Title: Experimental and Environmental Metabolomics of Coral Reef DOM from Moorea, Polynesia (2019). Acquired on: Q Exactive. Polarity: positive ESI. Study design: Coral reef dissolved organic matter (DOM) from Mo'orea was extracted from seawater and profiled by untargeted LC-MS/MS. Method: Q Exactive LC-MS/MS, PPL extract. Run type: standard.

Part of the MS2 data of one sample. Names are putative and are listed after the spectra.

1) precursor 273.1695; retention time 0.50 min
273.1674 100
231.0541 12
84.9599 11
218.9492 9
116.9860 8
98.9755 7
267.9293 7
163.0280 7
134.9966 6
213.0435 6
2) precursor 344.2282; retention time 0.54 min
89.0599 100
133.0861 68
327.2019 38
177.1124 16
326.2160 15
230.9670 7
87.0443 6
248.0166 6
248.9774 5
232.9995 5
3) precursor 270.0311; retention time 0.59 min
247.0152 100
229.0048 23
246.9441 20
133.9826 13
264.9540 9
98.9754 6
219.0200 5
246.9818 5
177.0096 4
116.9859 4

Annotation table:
1 (273.1695): Unknown.
2 (344.2282): [M+NH4]+ of C14H30O8: heptaethylene glycol, OCCOCCOCCOCCOCCOCCOCCO. Likely class: Organooxygen compounds.
Possible structures for C14H30O8 [M+NH4]+ (probability): 92% heptaethylene glycol, OCCOCCOCCOCCOCCOCCOCCO; 8% none of these
Peaks: 87.0443 C4H7O2+; 89.0599 C4H9O2+ (piece *CCOCCO); 133.0861 C6H13O3+ (piece *CCOCCOCCO); 177.1124 C8H17O4+ (piece *CCOCCOCCOCCO); 327.2019 C14H31O8+ (loss of NH3)
3 (270.0311): No confident match or formula.
